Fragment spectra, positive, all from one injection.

{"spectrum_id": 1, "charge_state": "1+", "pepmass": 540.4478, "peaks": {"55.0547": 3, "57.0703": [17, "C4H9+"], "67.0545": [4, "C5H7+"], "69.0701": [7, "C5H9+"], "71.0857": [18, "C5H11+"], "73.0650": 4, "81.0700": [6, "C6H9+"], "83.0855": [7, "C6H11+"], "85.1011": [11, "C6H13+"], "87.0440": [5, "C4H7O2+"], "89.0597": 100, "90.0630": 5, "95.0854": [8, "C7H11+"], "97.1011": [8, "C7H13+"], "101.0598": 4, "104.1069": 5, "109.1011": [5, "C8H13+"], "111.0440": 3, "111.1169": 4, "121.1014": 3, "133.0860": 58, "134.0893": 4, "177.1121": 16, "283.2625": [9, "C18H35O2+"], "327.2005": [20, "C14H31O8+"], "328.2037": 3, "447.3470": 6, "523.4238": 3}}
Likely formula C28H58O8 ([M+NH4]+, ion C28H62NO8+). Likely class: Organooxygen compounds. Confidence 0.94. tR 337 s.
Candidates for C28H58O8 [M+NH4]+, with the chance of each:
  CCCCCCCCCCCCCCOCCOCCOCCOCCOCCOCCOCCO, p=0.52
  not listed, p=0.48

{"spectrum_id": 2, "charge_state": "1+", "pepmass": 552.4044, "peaks": {"57.0703": [14, "C4H9+"], "60.0812": [5, "C3H10N+"], "71.0858": [14, "C5H11+"], "73.0286": [21, "C3H5O2+"], "73.0470": 16, "85.1011": [7, "C6H13+"], "86.0964": [17, "C5H12N+"], "89.0597": 27, "91.0573": 51, "95.0855": [6, "C7H11+"], "104.1069": [82, "C5H14NO+"], "105.1104": 5, "124.9999": [6, "C2H6O4P+"], "133.0861": 16, "138.1278": [5, "C9H16N+"], "177.1149": 5, "184.0734": [100, "C5H15NO4P+"], "185.0774": 5, "223.0635": 52, "225.0427": 29, "268.9829": 7, "285.0086": 33, "299.0609": 31, "355.0697": 66, "371.1011": 25, "373.0813": 8, "447.3463": [7, "C28H47O4+"], "552.4046": [13, "precursor"]}}
LPC 20:0, C28H58NO7P, [M+H]+; lysophosphatidylcholine by its class-specific fragments. tR 338 s.

{"spectrum_id": 3, "charge_state": "1+", "pepmass": 584.4737, "peaks": {"57.0703": [24, "C4H9+"], "69.0708": [3, "C5H9+"], "71.0857": [22, "C5H11+"], "73.0649": [7, "C4H9O+"], "83.0864": [4, "C6H11+"], "85.1012": [15, "C6H13+"], "87.0449": [5, "C4H7O2+"], "89.0596": [100, "C4H9O2+"], "90.0639": 4, "97.1012": [5, "C7H13+"], "111.1178": [3, "C8H15+"], "117.0910": [6, "C6H13O2+"], "133.0860": [58, "C6H13O3+"], "134.0909": 4, "177.1122": [17, "C8H17O4+"], "221.1410": 3, "236.2402": 3, "262.2560": 5, "264.2704": 3, "285.2825": 4, "371.2269": 6, "447.3461": 8, "567.4504": 5}}
Level 3: related to the [M+NH4]+ ion of Polidocanol, CCCCCCCCCCCCOCCOCCOCCOCCOCCOCCOCCOCCOCCO, with -O (-15.9949 Da). Likely C30H62O9, observed as [M+NH4]+. Suggests one oxygen fewer (a deoxy form). The scaffold is a hypothesis. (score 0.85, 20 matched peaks). tR 338 s.

{"spectrum_id": 4, "charge_state": "1+", "pepmass": 447.3468, "peaks": {"57.0703": [23, "C4H9+"], "67.0551": [17, "C5H7+"], "69.0701": [29, "C5H9+"], "71.0863": [14, "C5H11+"], "81.0699": [46, "C6H9+"], "83.0864": [21, "C6H11+"], "93.0699": [26, "C7H9+"], "95.0853": [34, "C7H11+"], "97.1022": [21, "C7H13+"], "105.0710": 20, "107.0866": [17, "C8H11+"], "109.1024": 23, "119.0868": 18, "121.1026": 17, "133.1010": [22, "C10H13+"], "135.1185": 14, "145.1033": 17, "161.1346": 16, "175.1504": 14, "184.0756": 15, "389.3473": 15, "403.3583": [34, "C27H47O2+ loss of CO2"], "411.3267": [29, "C28H43O2+ loss of 2 H2O"], "412.3356": [15, "C28H44O2+•"], "413.3414": 26, "429.3433": 17, "431.3590": 21, "447.3471": [100, "precursor"]}}
Level 4: C28H47O4+. tR 339 s.

{"spectrum_id": 5, "charge_state": "1+", "pepmass": 242.2473, "peaks": {"55.0546": [8, "C4H7+"], "56.0501": [1, "C3H6N+"], "57.0703": [12, "C4H9+"], "58.0739": 1, "67.0550": [4, "C5H7+"], "69.0701": [14, "C5H9+"], "70.0654": [9, "C4H8N+"], "71.0498": [1, "C4H7O+"], "71.0858": [7, "C5H11+"], "81.0706": [4, "C6H9+"], "83.0856": [11, "C6H11+"], "84.0808": 13, "85.1020": 4, "86.1049": 1, "95.0853": [6, "C7H11+"], "97.0656": 1, "97.1010": [7, "C7H13+"], "98.0973": 2, "109.1017": [2, "C8H13+"], "111.1177": [1, "C8H15+"], "123.1175": [1, "C9H15+"], "142.1595": 5, "186.2235": 1, "189.1654": 1, "197.1900": 5, "224.2403": 3, "226.1842": 3, "242.2511": 100}}
C15H31NO, [M+H]+: CCCCCCCCCCCCCC(=O)CN or an isomer (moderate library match). Chain isomers are possible. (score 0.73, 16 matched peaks). tR 342 s.

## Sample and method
Organism: Homo sapiens
Mass spectrometer: Q Exactive
Study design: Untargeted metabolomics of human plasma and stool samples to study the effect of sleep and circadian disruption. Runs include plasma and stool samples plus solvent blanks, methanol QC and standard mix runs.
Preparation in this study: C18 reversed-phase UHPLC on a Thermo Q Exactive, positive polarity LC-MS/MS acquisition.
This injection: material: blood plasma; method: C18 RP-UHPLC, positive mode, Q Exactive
Data set: ONR HumanStudy
Tags: Sleep
